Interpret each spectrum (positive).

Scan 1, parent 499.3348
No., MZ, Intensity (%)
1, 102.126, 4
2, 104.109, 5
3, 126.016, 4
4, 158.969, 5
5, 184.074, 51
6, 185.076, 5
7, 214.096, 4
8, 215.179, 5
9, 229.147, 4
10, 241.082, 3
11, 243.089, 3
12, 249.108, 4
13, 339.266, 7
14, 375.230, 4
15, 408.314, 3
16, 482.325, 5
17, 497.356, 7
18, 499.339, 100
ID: No confident match or formula. Elutes at 7.4 min.

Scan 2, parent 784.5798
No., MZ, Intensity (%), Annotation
1, 124.998, 3, 
2, 146.982, 77, C2H5NaO4P+
3, 147.987, 3, 
4, 164.993, 6, 
5, 184.073, 100, 
6, 185.075, 5, 
7, 441.234, 3, 
8, 579.531, 20, 
9, 580.532, 9, 
10, 599.514, 4, 
11, 601.513, 28, 
12, 602.517, 13, 
13, 603.497, 3, 
14, 723.491, 3, 
15, 725.506, 19, C39H75NaO8P+
16, 726.509, 11, 
17, 727.526, 3, 
18, 784.585, 20, C42H84NNaO8P+ precursor
ID: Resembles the [M+Na]+ spectrum of PC 36:1 (m/z 810.5983); the precursor differs by -C2H2. Formula C42H84NO8P, [M+Na]+. The formula is firmer than the structure. Elutes at 7.6 min.

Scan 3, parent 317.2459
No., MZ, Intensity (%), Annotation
1, 95.085, 30, C7H11+
2, 105.069, 34, C8H9+
3, 119.087, 33, 
4, 135.117, 30, C10H15+
5, 137.096, 100, C9H13O+
6, 145.100, 27, C11H13+
7, 147.116, 61, C11H15+
8, 159.117, 56, C12H15+
9, 161.132, 55, C12H17+
10, 173.136, 25, 
11, 175.145, 25, 
12, 185.129, 36, 
13, 187.146, 33, C14H19+
14, 189.163, 24, C14H21+
15, 199.145, 40, 
16, 201.163, 39, C15H21+
17, 281.222, 42, 
18, 317.246, 38, C21H33O2+ precursor
ID: The ion is C21H33O2+. Estimated probability 1.00. Elutes at 6.0 min.
Structure candidates for C21H32O2 [M+H]+, most likely first: 5beta-pregnan-3,20-dione, CC(=O)C1CCC2C3CCC4CC(=O)CCC4(C)C3CCC12C (11%); C=CC1(C)CCC=C2C1CCC1C(C)(C(=O)OC)CCCC21C (7%); CC(=O)C1CCC2C3CCC4CC(=O)CCCC4C3CCC12C (3%); something else (79%)

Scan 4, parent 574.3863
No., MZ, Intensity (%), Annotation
1, 104.106, 22, C5H14NO+
2, 105.077, 4, 
3, 135.118, 4, 
4, 146.979, 8, 
5, 184.074, 100, 
6, 185.075, 7, 
7, 213.165, 5, 
8, 258.109, 5, 
9, 258.233, 5, 
10, 259.115, 4, 
11, 297.250, 8, 
12, 326.092, 4, 
13, 391.323, 4, 
14, 473.253, 4, 
15, 485.277, 6, 
16, 497.324, 5, 
17, 528.247, 4, 
18, 574.387, 11, C30H57NO7P+ precursor
ID: C30H57NO7P+; most likely C30H56NO7P as [M+H]+. No structure assigned. Class: Glycerophospholipids. Estimated probability 0.92. Elutes at 6.5 min.

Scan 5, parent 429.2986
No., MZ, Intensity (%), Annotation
1, 145.101, 38, C11H13+
2, 147.117, 19, C11H15+
3, 159.115, 40, C12H15+
4, 161.131, 29, C12H17+
5, 173.132, 26, C13H17+
6, 185.132, 19, C14H17+
7, 199.148, 34, C15H19+
8, 201.162, 25, C15H21+
9, 213.162, 29, C16H21+
10, 215.180, 17, C16H23+
11, 227.177, 22, C17H23+
12, 253.194, 26, C19H25+
13, 254.203, 18, 
14, 255.214, 23, 
15, 411.289, 18, C27H39O3+
16, 413.302, 100, 
17, 414.303, 27, 
18, 429.295, 44, C27H41O4+ precursor
ID: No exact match. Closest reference: a known compound, CC(CCCC(CO)C(=O)O)C1CCC2C3C(O)CC4CC(O)CCC4(C)C3CC(O)C12C ([M+H-2H2O]+ 431.3156), shifted by -2.0157 (-H2). That gives C27H41O4+. The link is tentative. Elutes at 5.0 min.

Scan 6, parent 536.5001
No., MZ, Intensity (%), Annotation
1, 236.237, 3, 
2, 250.251, 10, C17H32N+
3, 262.252, 100, C18H32N+
4, 263.256, 15, 
5, 264.264, 7, 
6, 280.222, 2, 
7, 280.262, 17, C18H34NO+
8, 281.272, 4, 
9, 282.275, 2, 
ID: C34H66NO3+; most likely C34H65NO3 as [M+H]+. No structure assigned. Class: Sphingolipids. Estimated probability 0.99. Elutes at 9.0 min.

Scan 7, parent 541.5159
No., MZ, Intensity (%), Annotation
1, 103.076, 8, C5H11O2+
2, 117.088, 4, 
3, 131.102, 2, 
4, 163.143, 2, 
5, 173.151, 2, 
6, 200.953, 12, 
7, 219.208, 3, 
8, 265.268, 2, 
9, 271.262, 100, C17H35O2+
10, 272.266, 14, 
11, 273.271, 4, 
12, 289.272, 4, 
13, 311.290, 4, 
14, 312.278, 2, 
ID: The ion is C34H69O4+. Estimated probability 0.94. Elutes at 8.4 min.

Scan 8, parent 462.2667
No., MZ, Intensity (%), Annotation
1, 105.069, 42, C8H9+
2, 121.102, 32, 
3, 126.021, 100, C2H8NO3S+
4, 133.103, 27, C7H17S+
5, 143.085, 31, C11H11+
6, 147.116, 39, C11H15+
7, 157.099, 60, C12H13+
8, 159.117, 88, C12H15+
9, 161.131, 48, C12H17+
10, 173.134, 34, C10H21S+
11, 185.128, 25, 
12, 199.146, 59, C15H19+
13, 201.165, 34, 
14, 208.066, 56, 
15, 209.128, 29, 
16, 213.165, 58, 
17, 337.250, 51, C24H33O+
18, 462.268, 45, C26H40NO4S+ precursor
ID: Tentative composition C26H40NO4S+. Estimated probability 0.64. Elutes at 4.0 min.

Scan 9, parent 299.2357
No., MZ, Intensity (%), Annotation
1, 109.100, 33, C8H13+
2, 119.085, 39, C9H11+
3, 145.100, 100, C11H13+
4, 147.117, 73, C11H15+
5, 149.132, 38, C11H17+
6, 159.118, 74, 
7, 161.135, 60, 
8, 171.115, 33, C13H15+
9, 173.135, 35, 
10, 187.148, 36, C14H19+
11, 199.148, 34, C15H19+
12, 211.151, 33, 
13, 225.165, 37, 
14, 241.197, 48, 
15, 255.211, 51, C19H27+
16, 281.222, 71, 
17, 282.225, 35, 
18, 299.239, 47, C21H31O+ precursor
ID: The ion is C21H31O+. Class: Steroids and steroid derivatives. Estimated probability 1.00. Elutes at 4.9 min.
Structure candidates, most likely first: CC(=O)C1(O)CCC2C3CCC4CC(O)CCC4(C)C3CCC21C as [M+H-2H2O]+ (27%); 5beta-pregnan-3,20-dione, CC(=O)C1CCC2C3CCC4CC(=O)CCC4(C)C3CCC12C as [M+H-H2O]+ (14%); something else (59%)

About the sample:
Source given for the study: animalia
MS platform: maXis
Preparation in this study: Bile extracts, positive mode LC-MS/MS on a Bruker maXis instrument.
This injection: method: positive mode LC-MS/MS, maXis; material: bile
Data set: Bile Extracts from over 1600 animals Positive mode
Tags: Bile Acids, Animals, Bile Salts
